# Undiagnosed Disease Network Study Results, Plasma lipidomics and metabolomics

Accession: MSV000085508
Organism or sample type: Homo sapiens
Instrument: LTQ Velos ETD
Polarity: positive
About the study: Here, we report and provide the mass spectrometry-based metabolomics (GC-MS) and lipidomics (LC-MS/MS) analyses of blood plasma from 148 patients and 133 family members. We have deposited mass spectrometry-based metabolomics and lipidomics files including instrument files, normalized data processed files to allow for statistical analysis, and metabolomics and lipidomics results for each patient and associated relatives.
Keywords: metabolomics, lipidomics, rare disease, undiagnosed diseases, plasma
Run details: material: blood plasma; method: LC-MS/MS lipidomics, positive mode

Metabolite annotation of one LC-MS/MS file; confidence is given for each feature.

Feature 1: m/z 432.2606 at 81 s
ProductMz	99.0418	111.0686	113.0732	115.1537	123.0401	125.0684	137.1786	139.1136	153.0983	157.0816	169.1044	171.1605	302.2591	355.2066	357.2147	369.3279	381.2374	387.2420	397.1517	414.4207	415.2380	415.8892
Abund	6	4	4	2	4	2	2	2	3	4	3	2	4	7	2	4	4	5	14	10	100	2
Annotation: Not annotated.

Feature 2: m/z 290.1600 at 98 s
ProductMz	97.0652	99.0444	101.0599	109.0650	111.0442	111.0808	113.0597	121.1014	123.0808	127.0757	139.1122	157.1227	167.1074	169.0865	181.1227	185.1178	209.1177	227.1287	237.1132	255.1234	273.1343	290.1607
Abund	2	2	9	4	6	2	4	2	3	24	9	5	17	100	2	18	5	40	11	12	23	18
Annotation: Likely formula C13H20O6 ([M+NH4]+, ion C13H24NO6+). (p = 0.91).
Chance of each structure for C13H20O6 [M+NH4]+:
- 6,8-dioxotridecanedioic acid, O=C(O)CCCCC(=O)CC(=O)CCCCC(=O)O (0.05)
- CCC1CC(=O)OC(C)CC(=O)OC(C)CC(=O)O1 (0.03)
- CC(C)(CC(=O)CC(=O)CC(C)(C)C(=O)O)C(=O)O (in silico) (0.03)
- something else (0.89)
Peaks:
- 101.0599 C5H9O2+
- 109.0650 C7H9O+
- 111.0442 C6H7O2+
- 127.0757 C7H11O2+
- 139.1122 C9H15O+
- 157.1227 C9H17O2+
- 167.1074 C10H15O2+
- 169.0865 C9H13O3+
- 185.1178 C10H17O3+
- 209.1177 C12H17O3+ loss of CH7NO3
- 227.1287 C12H19O4+ loss of CH5NO2
- 237.1132 C13H17O4+ loss of 2 H2O + NH3
- 255.1234 C13H19O5+ loss of H2O + NH3
- 273.1343 C13H21O6+ loss of NH3
- 290.1607 precursor

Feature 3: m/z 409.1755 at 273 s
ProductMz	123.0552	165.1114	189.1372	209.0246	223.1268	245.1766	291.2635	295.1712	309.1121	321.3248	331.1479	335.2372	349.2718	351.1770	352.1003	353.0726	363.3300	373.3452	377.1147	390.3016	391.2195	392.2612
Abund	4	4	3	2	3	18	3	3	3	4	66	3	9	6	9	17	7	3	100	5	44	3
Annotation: Unknown.

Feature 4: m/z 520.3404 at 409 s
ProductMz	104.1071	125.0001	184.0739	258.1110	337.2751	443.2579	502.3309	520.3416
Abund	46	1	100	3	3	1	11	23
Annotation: Level 3: LPC 18:2 | C26H50NO7P | [M+H]+.
Peaks:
- 104.1071 C5H14NO+
- 184.0739 C5H15NO4P+
- 502.3309 C26H49NO6P+ loss of H2O
- 520.3416 precursor

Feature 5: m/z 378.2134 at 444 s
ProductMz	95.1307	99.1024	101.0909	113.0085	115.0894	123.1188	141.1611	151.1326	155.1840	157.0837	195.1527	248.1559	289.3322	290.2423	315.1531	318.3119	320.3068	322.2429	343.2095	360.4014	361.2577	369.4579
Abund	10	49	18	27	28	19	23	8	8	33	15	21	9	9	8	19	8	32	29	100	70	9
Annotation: No annotation.

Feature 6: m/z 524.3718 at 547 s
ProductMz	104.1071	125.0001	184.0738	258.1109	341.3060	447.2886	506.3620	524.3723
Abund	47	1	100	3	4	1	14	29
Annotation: [M+H]+ of LPC 18:0, C26H54NO7P (rule-based lipid annotation).
Peaks:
- 104.1071 C5H14NO+
- 184.0738 C5H15NO4P+
- 506.3620 C26H53NO6P+ loss of H2O
- 524.3723 precursor

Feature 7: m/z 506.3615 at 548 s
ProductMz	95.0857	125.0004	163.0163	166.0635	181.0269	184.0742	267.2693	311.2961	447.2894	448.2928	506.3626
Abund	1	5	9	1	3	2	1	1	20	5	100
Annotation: LPC O-18:2, C26H52NO6P, [M+H]+ (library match). Compound class: ether lysophosphatidylcholine.
Peaks:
- 125.0004 C2H6O4P+
- 163.0163 C5H8O4P+
- 181.0269 C5H10O5P+
- 184.0742 C5H15NO4P+
- 447.2894 C23H44O6P+ loss of C3H9N
- 506.3626 precursor

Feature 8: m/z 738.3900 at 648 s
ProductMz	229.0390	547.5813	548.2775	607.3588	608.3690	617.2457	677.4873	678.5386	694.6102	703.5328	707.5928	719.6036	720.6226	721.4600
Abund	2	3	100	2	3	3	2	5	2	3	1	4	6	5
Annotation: No annotation.

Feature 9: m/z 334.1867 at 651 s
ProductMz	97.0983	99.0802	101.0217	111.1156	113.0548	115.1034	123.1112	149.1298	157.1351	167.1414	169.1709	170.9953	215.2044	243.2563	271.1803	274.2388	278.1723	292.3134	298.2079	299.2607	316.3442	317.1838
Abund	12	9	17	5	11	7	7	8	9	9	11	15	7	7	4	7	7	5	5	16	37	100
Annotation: No annotation.

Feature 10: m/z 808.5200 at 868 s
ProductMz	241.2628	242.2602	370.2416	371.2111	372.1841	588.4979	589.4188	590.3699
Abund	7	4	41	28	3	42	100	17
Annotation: Not annotated.

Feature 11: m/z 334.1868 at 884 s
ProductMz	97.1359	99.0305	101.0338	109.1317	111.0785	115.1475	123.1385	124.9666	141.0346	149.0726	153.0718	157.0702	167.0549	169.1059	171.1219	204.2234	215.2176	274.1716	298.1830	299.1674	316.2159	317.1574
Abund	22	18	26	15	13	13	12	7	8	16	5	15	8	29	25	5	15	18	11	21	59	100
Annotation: Unassigned.
